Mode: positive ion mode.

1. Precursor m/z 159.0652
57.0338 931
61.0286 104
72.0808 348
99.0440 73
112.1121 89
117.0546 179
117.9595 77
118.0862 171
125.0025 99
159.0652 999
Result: The ion is C7H11O4+. Observed at 289 s.
Structure candidates, most likely first: 14% 2-acetyloxyprop-1-enyl acetate, CC(=O)OC=C(C)OC(C)=O as [M+H]+ | 13% [(E)-3-acetyloxyprop-2-enyl] acetate, CC(=O)OC=CCOC(C)=O as [M+H]+ | 5% Glyceryl diacetate, CC(=O)OCC(CO)OC(C)=O as [M+H-H2O]+ | 68% other
Peak assignments: 159.0652 = C7H11O4+ precursor | 117.0546 = C5H9O3+ loss of C2H2O | 99.0440 = C5H7O2+ loss of C2H4O2 | 61.0286 = C2H5O2+ loss of C5H6O2 | 57.0338 = C3H5O+ loss of C4H6O3

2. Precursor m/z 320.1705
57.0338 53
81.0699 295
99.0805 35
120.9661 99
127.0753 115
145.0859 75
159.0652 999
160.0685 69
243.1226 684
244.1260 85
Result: C14H26NO7+; most likely C14H22O7 as [M+NH4]+. No structure assigned. Observed at 286 s.
Peak assignments: 243.1226 = C12H19O5+ loss of C2H7NO2 | 159.0652 = C7H11O4+ loss of C7H15NO3 | 145.0859 = C7H13O3+ loss of C7H13NO4 | 127.0753 = C7H11O2+ loss of C7H15NO5 | 81.0699 = C6H9+ | 57.0338 = C3H5O+

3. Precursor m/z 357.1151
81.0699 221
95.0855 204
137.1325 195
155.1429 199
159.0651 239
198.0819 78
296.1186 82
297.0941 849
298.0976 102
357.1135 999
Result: C14H22NaO9+; most likely C14H22O9 as [M+Na]+. No structure assigned. Observed at 286 s.
Structure candidates for C14H22O9 [M+Na]+, most likely first: 26% [2-acetyloxy-3-(2,3-diacetyloxypropoxy)propyl] acetate, CC(=O)OCC(COCC(COC(C)=O)OC(C)=O)OC(C)=O | 9% CC(=O)OCC(COC(C)=O)OC(COC(C)=O)COC(C)=O | 6% CC(=O)OCC(COC(C)=O)OCC(COC(C)=O)OC(C)=O | 4% [(2S,3R,4R)-3,4,5-triacetyloxy-2-methoxypentyl] acetate, COC(COC(C)=O)C(OC(C)=O)C(COC(C)=O)OC(C)=O | 3% CC(=O)OC(OC(C)=O)C(C)OC(C)C(OC(C)=O)OC(C)=O | 52% other
Peak assignments: 357.1135 = C14H22NaO9+ precursor | 297.0941 = C12H18NaO7+ loss of C2H4O2 | 159.0651 = C7H11O4+ loss of C7H11NaO5 | 155.1429 = C10H19O+ | 137.1325 = C10H17+ | 95.0855 = C7H11+ | 81.0699 = C6H9+

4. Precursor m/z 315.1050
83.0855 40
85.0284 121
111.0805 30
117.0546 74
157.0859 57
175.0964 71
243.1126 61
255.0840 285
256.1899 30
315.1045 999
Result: C12H20NaO8+; most likely C12H20O8 as [M+Na]+. No structure assigned. Observed at 291 s.
Structure candidates for C12H20O8 [M+Na]+, most likely first: 10% [3-(2,3-diacetyloxypropoxy)-2-hydroxypropyl] acetate, CC(=O)OCC(O)COCC(COC(C)=O)OC(C)=O | 6% CC(=O)OCC(COCC(CO)OC(C)=O)OC(C)=O | 5% [2-(2,3-diacetyloxypropoxy)-3-hydroxypropyl] acetate, CC(=O)OCC(CO)OCC(COC(C)=O)OC(C)=O | 79% other
Peak assignments: 315.1045 = C12H20NaO8+ precursor | 255.0840 = C10H16NaO6+ loss of C2H4O2 | 175.0964 = C8H15O4+ loss of C4H5NaO4 | 157.0859 = C8H13O3+ loss of C4H7NaO5 | 117.0546 = C5H9O3+ loss of C7H11NaO5 | 111.0805 = C7H11O+ | 85.0284 = C4H5O2+ | 83.0855 = C6H11+

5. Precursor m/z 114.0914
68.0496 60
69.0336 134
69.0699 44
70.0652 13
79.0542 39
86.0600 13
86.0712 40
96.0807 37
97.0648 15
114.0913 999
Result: The ion is C6H12NO+. Observed at 291 s.
Peak assignments: 114.0913 = C6H12NO+ precursor | 97.0648 = C6H9O+ loss of NH3 | 96.0807 = C6H10N+ loss of H2O | 86.0600 = C4H8NO+ loss of C2H4 | 79.0542 = C6H7+ loss of H2O + NH3 | 70.0652 = C4H8N+ loss of C2H4O | 69.0699 = C5H9+ loss of CH3NO | 69.0336 = C4H5O+ loss of C2H7N | 68.0496 = C4H6N+ loss of C2H6O

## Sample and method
Species: Baboon
MS platform: Q Exactive
Preparation in this study: Polar C18 column, positive polarity, Q Exactive Plus, data-dependent MS2.
Study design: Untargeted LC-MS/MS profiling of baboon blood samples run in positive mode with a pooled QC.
Run details: material: blood; method: Polar C18, positive polarity, Q Exactive Plus, ddMS2
Data set: UTEP Baboon Blood Polar-C18 Positive-Polarity QExactivePlus ddMS2
